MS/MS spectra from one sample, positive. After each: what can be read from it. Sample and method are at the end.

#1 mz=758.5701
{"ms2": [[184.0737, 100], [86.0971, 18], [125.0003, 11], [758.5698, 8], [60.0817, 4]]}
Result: Lipid: PC 34:2 (C42H80NO8P, [M+H]+). Retention 7.9 min.
Fragment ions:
60.0817: C3H10N+
86.0971: C5H12N+
125.0003: C2H6O4P+
184.0737: C5H15NO4P+
758.5698: C42H81NO8P+ (precursor)

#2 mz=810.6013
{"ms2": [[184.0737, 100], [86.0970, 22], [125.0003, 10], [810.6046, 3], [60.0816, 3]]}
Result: Level 3: PC 38:4 | C46H84NO8P | [M+H]+. Retention 9.3 min.
Fragment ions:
86.0970: C5H12N+
125.0003: C2H6O4P+
184.0737: C5H15NO4P+
810.6046: C46H85NO8P+ (precursor)

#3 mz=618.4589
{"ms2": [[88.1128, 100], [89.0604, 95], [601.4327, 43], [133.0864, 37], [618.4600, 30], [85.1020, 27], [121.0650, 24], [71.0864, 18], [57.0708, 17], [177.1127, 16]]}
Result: The ion is C33H64NO9+. Retention 1.8 min.
Fragment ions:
57.0708: C4H9+
71.0864: C5H11+
85.1020: C6H13+
121.0650: C8H9O+
601.4327: C33H61O9+
618.4600: C33H64NO9+ (precursor)

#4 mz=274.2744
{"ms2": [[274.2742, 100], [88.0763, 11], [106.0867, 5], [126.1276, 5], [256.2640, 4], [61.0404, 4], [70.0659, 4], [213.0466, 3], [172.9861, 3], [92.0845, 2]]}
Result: Likely formula C16H35NO2 ([M+H]+, ion C16H36NO2+). Retention 5.9 min.
Fragment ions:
70.0659: C4H8N+
88.0763: C4H10NO+
106.0867: C4H12NO2+
126.1276: C8H16N+
256.2640: C16H34NO+
274.2742: C16H36NO2+ (precursor)
Chance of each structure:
Lauryldiethanolamine, CCCCCCCCCCCCN(CCO)CCO as [M+H]+, p=33%
Palmitic acid, CCCCCCCCCCCCCCCC(=O)O as [M+NH4]+, p=32%
something else, p=35%

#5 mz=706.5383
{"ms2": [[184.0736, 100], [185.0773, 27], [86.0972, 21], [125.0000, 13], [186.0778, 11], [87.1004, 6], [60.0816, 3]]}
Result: PC 30:0, C38H76NO8P, [M+H]+; phosphatidylcholine by its class-specific fragments. Retention 7.4 min.
Fragment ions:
86.0972: C5H12N+
125.0000: C2H6O4P+
184.0736: C5H15NO4P+

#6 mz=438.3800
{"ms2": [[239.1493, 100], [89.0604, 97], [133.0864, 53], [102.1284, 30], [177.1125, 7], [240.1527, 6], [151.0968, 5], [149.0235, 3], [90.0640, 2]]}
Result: The ion is C23H52NO6+. Likely class: Organooxygen compounds. Retention 2.0 min.
Fragment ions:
151.0968: C6H15O4+
239.1493: C10H23O6+

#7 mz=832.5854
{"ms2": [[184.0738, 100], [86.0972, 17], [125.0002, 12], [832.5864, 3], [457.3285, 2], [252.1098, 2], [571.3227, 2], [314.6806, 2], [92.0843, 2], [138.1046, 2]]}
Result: phosphatidylcholine; PC 40:7; C48H82NO8P; [M+H]+. Retention 7.3 min.
Fragment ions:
86.0972: C5H12N+
125.0002: C2H6O4P+
184.0738: C5H15NO4P+
832.5864: C48H83NO8P+ (precursor)

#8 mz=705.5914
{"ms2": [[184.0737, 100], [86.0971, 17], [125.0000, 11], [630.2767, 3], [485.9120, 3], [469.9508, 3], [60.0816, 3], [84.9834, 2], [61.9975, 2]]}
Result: SM 34:0;O2, C39H81N2O6P, [M+H]+; sphingomyelin by its class-specific fragments. Only the total of carbons and double bonds is known. Retention 8.0 min.
Fragment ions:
86.0971: C5H12N+
125.0000: C2H6O4P+
184.0737: C5H15NO4P+

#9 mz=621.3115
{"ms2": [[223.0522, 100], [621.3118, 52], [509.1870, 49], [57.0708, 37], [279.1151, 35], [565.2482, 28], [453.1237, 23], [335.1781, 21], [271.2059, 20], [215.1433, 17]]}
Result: The ion is C33H51O7P2+. Retention 3.9 min.
Fragment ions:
57.0708: C4H9+
215.1433: C15H19O+
223.0522: C11H12O3P+
271.2059: C19H27O+
279.1151: C15H20O3P+
335.1781: C19H28O3P+
453.1237: C21H27O7P2+
509.1870: C25H35O7P2+
565.2482: C29H43O7P2+
621.3118: C33H51O7P2+ (precursor)

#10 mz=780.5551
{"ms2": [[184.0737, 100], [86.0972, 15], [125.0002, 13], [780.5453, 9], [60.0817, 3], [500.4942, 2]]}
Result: [M+H]+ of PC 36:5, C44H78NO8P (rule-based lipid annotation). Retention 6.6 min.
Fragment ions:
86.0972: C5H12N+
125.0002: C2H6O4P+
184.0737: C5H15NO4P+

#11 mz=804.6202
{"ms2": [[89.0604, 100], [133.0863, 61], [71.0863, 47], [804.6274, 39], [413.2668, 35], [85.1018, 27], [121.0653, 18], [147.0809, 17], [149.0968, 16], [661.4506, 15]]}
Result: Likely formula C44H82O11 ([M+NH4]+, ion C44H86NO11+). Likely class: Phenol ethers. Retention 4.1 min.
Fragment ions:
71.0863: C5H11+
85.1018: C6H13+
121.0653: C8H9O+
147.0809: C10H11O+
149.0968: C10H13O+
804.6274: C44H86NO11+ (precursor)
Chance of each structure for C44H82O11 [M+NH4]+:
CCCCCCCCCCCCCCCCCCc1ccc(OCCOCCOCCOCCOCCOCCOCCOCCOCCOCCO)cc1, p=44%
something else, p=56%

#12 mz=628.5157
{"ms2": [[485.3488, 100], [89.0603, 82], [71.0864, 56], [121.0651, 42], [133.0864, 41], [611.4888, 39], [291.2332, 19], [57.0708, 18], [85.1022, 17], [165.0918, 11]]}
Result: Likely formula C36H66O7 ([M+NH4]+, ion C36H70NO7+). Retention 4.4 min.
Fragment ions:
57.0708: C4H9+
71.0864: C5H11+
85.1022: C6H13+
121.0651: C8H9O+
165.0918: C10H13O2+
291.2332: C19H31O2+
485.3488: C27H49O7+
611.4888: C36H67O7+
Chance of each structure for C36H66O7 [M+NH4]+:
CCCCCCCCCOCCOCCOCCOCCOCCOCCOc1ccc(CCCCCCCCC)cc1 (in silico), p=9%
CCCCCCCCCCCCCCCCCCc1ccc(OCCOCCOCCOCCOCCOCCO)cc1, p=7%
something else, p=84%

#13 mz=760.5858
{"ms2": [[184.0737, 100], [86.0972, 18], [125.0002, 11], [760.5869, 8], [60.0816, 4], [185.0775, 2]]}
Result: Fragments are those of a phosphatidylcholine. Mass fits PC 34:1, C42H82NO8P, as [M+H]+. Retention 9.2 min.
Fragment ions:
86.0972: C5H12N+
125.0002: C2H6O4P+
184.0737: C5H15NO4P+
760.5869: C42H83NO8P+ (precursor)

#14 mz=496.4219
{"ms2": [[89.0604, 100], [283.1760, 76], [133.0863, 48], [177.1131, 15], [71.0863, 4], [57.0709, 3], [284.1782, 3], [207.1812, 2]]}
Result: Likely formula C26H54O7 ([M+NH4]+, ion C26H58NO7+). Likely class: Organooxygen compounds. Retention 2.3 min.
Fragment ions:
71.0863: C5H11+
283.1760: C12H27O7+
Chance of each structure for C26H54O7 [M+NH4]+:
3,6,9,12,15,18-Hexaoxadotriacontan-1-ol, CCCCCCCCCCCCCCOCCOCCOCCOCCOCCOCCO, p=30%
CCCCCCCCCCCCC(C)OCCOCCOCCOCCOCCOCCO (in silico), p=7%
something else, p=63%

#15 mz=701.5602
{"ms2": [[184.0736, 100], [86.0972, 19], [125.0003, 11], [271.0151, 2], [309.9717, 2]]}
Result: Lipid: SM 34:2;O2 (C39H77N2O6P, [M+H]+). Retention 6.0 min.
Fragment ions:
86.0972: C5H12N+
125.0003: C2H6O4P+
184.0736: C5H15NO4P+

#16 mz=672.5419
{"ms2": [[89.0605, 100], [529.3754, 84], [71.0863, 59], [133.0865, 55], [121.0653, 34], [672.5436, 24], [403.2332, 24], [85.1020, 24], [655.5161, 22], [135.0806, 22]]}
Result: The ion is C38H74NO8+. Retention 4.4 min.
Fragment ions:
71.0863: C5H11+
85.1020: C6H13+
121.0653: C8H9O+
135.0806: C9H11O+
403.2332: C20H35O8+
529.3754: C29H53O8+
655.5161: C38H71O8+
672.5436: C38H74NO8+ (precursor)

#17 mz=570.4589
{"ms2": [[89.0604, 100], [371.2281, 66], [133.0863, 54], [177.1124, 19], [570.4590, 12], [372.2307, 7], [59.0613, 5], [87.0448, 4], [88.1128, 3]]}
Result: Likely formula C29H60O9 ([M+NH4]+, ion C29H64NO9+). Likely class: Organooxygen compounds. Retention 1.8 min.
Fragment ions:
87.0448: C4H7O2+
89.0604: C4H9O2+
133.0863: C6H13O3+
177.1124: C8H17O4+
371.2281: C16H35O9+
570.4590: C29H64NO9+ (precursor)
Chance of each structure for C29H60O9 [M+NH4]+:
CCCCCCCCCCCC(C)OCCOCCOCCOCCOCCOCCOCCOCCO, p=26%
CCCCCCCCCCCCCOCCOCCOCCOCCOCCOCCOCCOCCO, p=14%
CCCCCCCCCCC(CC)OCCOCCOCCOCCOCCOCCOCCOCCO (in silico), p=4%
CCCCCCC(CCCCCC)OCCOCCOCCOCCOCCOCCOCCOCCO (in silico), p=3%
something else, p=53%

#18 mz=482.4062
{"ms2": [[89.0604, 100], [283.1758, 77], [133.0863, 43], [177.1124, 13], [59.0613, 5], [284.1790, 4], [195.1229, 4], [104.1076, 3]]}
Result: Likely formula C25H52O7 ([M+NH4]+, ion C25H56NO7+). Retention 1.9 min.
Fragment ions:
283.1758: C12H27O7+
Chance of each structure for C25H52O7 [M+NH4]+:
CCCCCCCCCCCCCOCCOCCOCCOCCOCCOCCO, p=28%
CCCCCCCCCCCC(C)OCCOCCOCCOCCOCCOCCO (in silico), p=6%
something else, p=66%

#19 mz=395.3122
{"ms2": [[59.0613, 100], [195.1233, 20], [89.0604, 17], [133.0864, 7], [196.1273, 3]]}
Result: The ion is C19H43N2O6+. This ion alone may not settle the call. Retention 2.1 min.
Fragment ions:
59.0613: C2H7N2+
89.0604: C4H9O2+
133.0864: C6H13O3+
195.1233: C8H19O5+

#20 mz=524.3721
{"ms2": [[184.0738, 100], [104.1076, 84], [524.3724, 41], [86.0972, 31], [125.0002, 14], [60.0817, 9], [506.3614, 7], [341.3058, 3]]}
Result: Lipid: LPC 18:0 (C26H54NO7P, [M+H]+). Retention 2.4 min.
Fragment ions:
60.0817: C3H10N+
86.0972: C5H12N+
104.1076: C5H14NO+
125.0002: C2H6O4P+
184.0738: C5H15NO4P+
506.3614: C26H53NO6P+
524.3724: C26H55NO7P+ (precursor)

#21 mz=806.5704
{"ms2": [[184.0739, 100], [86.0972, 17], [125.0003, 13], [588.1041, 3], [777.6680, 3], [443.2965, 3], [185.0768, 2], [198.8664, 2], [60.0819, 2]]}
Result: Fragments are those of a phosphatidylcholine. Mass fits PC 38:6, C46H80NO8P, as [M+H]+. Only the total of carbons and double bonds is known. Retention 6.6 min.
Fragment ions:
86.0972: C5H12N+
125.0003: C2H6O4P+
184.0739: C5H15NO4P+

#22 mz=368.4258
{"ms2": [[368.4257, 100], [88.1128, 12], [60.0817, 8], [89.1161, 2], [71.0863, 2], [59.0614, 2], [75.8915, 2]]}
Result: The ion is C25H54N+. Likely class: Organonitrogen compounds. Retention 4.1 min.
Fragment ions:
60.0817: C3H10N+
71.0863: C5H11+
88.1128: C5H14N+
368.4257: C25H54N+ (precursor)
Chance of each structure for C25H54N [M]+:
docosyl(trimethyl)azanium, CCCCCCCCCCCCCCCCCCCCCC[N+](C)(C)C, p=14%
diethyl-icosyl-methylazanium, CCCCCCCCCCCCCCCCCCCC[N+](C)(CC)CC, p=5%
something else, p=81%

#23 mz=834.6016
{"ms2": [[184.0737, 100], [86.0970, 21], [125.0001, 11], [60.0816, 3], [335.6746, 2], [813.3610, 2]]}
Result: phosphatidylcholine; PC 40:6; C48H84NO8P; [M+H]+. Retention 8.8 min.
Fragment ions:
86.0970: C5H12N+
125.0001: C2H6O4P+
184.0737: C5H15NO4P+

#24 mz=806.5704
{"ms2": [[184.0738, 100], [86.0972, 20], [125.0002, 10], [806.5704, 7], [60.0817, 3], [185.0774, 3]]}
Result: PC 38:6, C46H80NO8P, [M+H]+; phosphatidylcholine by its class-specific fragments. Retention 7.3 min.
Fragment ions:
86.0972: C5H12N+
125.0002: C2H6O4P+
184.0738: C5H15NO4P+
806.5704: C46H81NO8P+ (precursor)

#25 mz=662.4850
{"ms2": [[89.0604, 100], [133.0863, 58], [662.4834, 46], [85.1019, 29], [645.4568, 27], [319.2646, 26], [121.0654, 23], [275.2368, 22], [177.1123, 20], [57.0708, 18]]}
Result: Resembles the [M+NH4]+ spectrum of Nonoxynol-9 (CCCCCCCCCc1ccc(OCCOCCOCCOCCOCCOCCOCCOCCOCCO)cc1, m/z 634.4525); the precursor differs by +C2H4. Likely C35H64O10, observed as [M+NH4]+. Treat the relationship as a lead only. Retention 1.8 min.
Fragment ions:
57.0708: C4H9+
85.1019: C6H13+
121.0654: C8H9O+
319.2646: C21H35O2+
662.4834: C35H68NO10+ (precursor)

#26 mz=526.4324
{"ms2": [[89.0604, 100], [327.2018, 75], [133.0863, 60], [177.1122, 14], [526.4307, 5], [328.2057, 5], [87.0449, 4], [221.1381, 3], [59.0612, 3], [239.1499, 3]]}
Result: Likely formula C27H56O8 ([M+NH4]+, ion C27H60NO8+). Likely class: Organooxygen compounds. Retention 1.9 min.
Fragment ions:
327.2018: C14H31O8+
526.4307: C27H60NO8+ (precursor)
Chance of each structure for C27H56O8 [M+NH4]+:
CCCCCCCCCCCCCOCCOCCOCCOCCOCCOCCOCCO, p=19%
CCCCCCCCCCCC(C)OCCOCCOCCOCCOCCOCCOCCO (in silico), p=10%
something else, p=71%

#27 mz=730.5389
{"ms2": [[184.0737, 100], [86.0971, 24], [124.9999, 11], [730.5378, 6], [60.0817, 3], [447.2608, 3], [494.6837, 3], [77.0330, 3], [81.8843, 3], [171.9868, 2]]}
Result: Level 3: PC 32:2 | C40H76NO8P | [M+H]+. Retention 6.4 min.
Fragment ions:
86.0971: C5H12N+
124.9999: C2H6O4P+
184.0737: C5H15NO4P+
730.5378: C40H77NO8P+ (precursor)

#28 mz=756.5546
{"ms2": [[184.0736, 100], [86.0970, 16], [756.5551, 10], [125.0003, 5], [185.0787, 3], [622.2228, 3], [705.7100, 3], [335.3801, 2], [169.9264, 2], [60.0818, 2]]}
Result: Fragments are those of a phosphatidylcholine. Mass fits PC 34:3, C42H78NO8P, as [M+H]+. Retention 6.5 min.
Fragment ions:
86.0970: C5H12N+
125.0003: C2H6O4P+
184.0736: C5H15NO4P+
756.5551: C42H79NO8P+ (precursor)

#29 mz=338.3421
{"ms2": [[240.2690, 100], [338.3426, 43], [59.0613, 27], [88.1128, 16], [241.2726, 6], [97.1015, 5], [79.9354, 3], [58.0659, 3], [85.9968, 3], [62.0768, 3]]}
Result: The ion is C22H44NO+. Retention 1.9 min.
Fragment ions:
88.1128: C5H14N+
97.1015: C7H13+
240.2690: C16H34N+
338.3426: C22H44NO+ (precursor)
Chance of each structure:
C=C(C)CCCCCCCN(CCCCCC)CC1(CO)CCC1 as [M+H]+, p=8%
dimethyl-(3-oxoheptadec-1-en-4-yl)-propylazanium, C=CC(=O)C(CCCCCCCCCCCCC)[N+](C)(C)CCC as [M]+, p=5%
C=C(CCCCCCCCCCNC(=O)CC(C)(C)C)C(C)(C)C as [M+H]+, p=4%
something else, p=83%

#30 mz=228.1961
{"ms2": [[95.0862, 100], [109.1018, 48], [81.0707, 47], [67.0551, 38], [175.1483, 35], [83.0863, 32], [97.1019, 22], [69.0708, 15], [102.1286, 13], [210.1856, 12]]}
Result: The ion is C13H26NO2+. Retention 2.7 min.
Fragment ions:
67.0551: C5H7+
69.0708: C5H9+
81.0707: C6H9+
83.0863: C6H11+
95.0862: C7H11+
97.1019: C7H13+
102.1286: C6H16N+
109.1018: C8H13+
175.1483: C13H19+
210.1856: C13H24NO+

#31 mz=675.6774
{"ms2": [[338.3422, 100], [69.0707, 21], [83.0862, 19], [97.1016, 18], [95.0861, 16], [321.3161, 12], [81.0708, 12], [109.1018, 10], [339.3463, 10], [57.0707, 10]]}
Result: The ion is C44H87N2O2+. Likely class: Fatty Acyls. Retention 4.6 min.
Fragment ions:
57.0707: C4H9+
69.0707: C5H9+
81.0708: C6H9+
83.0862: C6H11+
95.0861: C7H11+
97.1016: C7H13+
109.1018: C8H13+
321.3161: C22H41O+
338.3422: C22H44NO+

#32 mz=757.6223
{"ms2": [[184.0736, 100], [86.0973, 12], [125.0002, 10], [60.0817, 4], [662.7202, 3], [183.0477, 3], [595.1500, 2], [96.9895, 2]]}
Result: [M+H]+ of SM 38:2;O2, C43H85N2O6P (rule-based lipid annotation). Sum composition; the individual chains are not resolved. Retention 9.4 min.
Fragment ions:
86.0973: C5H12N+
125.0002: C2H6O4P+
184.0736: C5H15NO4P+

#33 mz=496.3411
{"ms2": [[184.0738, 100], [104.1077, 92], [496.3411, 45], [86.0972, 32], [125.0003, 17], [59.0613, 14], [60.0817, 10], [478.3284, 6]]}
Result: Fragments are those of a lysophosphatidylcholine. Mass fits LPC 16:0, C24H50NO7P, as [M+H]+. Retention 1.8 min.
Fragment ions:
60.0817: C3H10N+
86.0972: C5H12N+
104.1077: C5H14NO+
125.0003: C2H6O4P+
184.0738: C5H15NO4P+
496.3411: C24H51NO7P+ (precursor)

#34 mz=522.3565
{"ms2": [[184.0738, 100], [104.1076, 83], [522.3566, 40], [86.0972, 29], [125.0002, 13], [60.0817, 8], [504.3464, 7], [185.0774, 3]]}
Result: lysophosphatidylcholine; LPC 18:1; C26H52NO7P; [M+H]+. Retention 1.8 min.
Fragment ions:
60.0817: C3H10N+
86.0972: C5H12N+
104.1076: C5H14NO+
125.0002: C2H6O4P+
184.0738: C5H15NO4P+
504.3464: C26H51NO6P+
522.3566: C26H53NO7P+ (precursor)

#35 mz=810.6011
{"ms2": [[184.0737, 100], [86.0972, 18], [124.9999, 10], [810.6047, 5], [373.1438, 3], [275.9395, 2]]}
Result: PC 38:4, C46H84NO8P, [M+H]+; phosphatidylcholine by its class-specific fragments. Retention 8.8 min.
Fragment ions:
86.0972: C5H12N+
124.9999: C2H6O4P+
184.0737: C5H15NO4P+
810.6047: C46H85NO8P+ (precursor)

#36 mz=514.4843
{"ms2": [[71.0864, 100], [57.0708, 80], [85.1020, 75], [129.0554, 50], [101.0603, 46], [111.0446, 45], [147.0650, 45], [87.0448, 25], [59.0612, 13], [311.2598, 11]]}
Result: Likely formula C31H60O4 ([M+NH4]+, ion C31H64NO4+). Likely class: Fatty Acyls. Retention 1.9 min.
Fragment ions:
57.0708: C4H9+
71.0864: C5H11+
85.1020: C6H13+
87.0448: C4H7O2+
101.0603: C5H9O2+
111.0446: C6H7O2+
129.0554: C6H9O3+
147.0650: C6H11O4+
Chance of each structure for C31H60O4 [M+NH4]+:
1-O-dodecyl 6-O-tridecyl hexanedioate, CCCCCCCCCCCCCOC(=O)CCCCC(=O)OCCCCCCCCCCCC, p=11%
CC(C)CCCCCCCCCCOC(=O)CCCCC(=O)OCCCCCCCCCC(C)C (in silico), p=4%
something else, p=85%

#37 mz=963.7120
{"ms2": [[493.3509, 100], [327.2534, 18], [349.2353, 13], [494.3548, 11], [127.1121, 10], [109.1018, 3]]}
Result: The ion is C54H100NaO12+. Likely class: Glycerolipids. Retention 4.9 min.
Fragment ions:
127.1121: C8H15O+
327.2534: C19H35O4+
349.2353: C19H34NaO4+
493.3509: C27H50NaO6+

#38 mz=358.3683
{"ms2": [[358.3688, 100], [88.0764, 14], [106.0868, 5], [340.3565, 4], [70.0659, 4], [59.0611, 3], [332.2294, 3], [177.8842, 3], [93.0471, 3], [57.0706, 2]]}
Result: The ion is C22H48NO2+. Retention 2.2 min.
Fragment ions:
57.0706: C4H9+
358.3688: C22H48NO2+ (precursor)

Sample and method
Source: Homo sapiens
Run details: extract: chloroform/methanol (2:1); method: positive mode (ESI+); material: plasma
Study: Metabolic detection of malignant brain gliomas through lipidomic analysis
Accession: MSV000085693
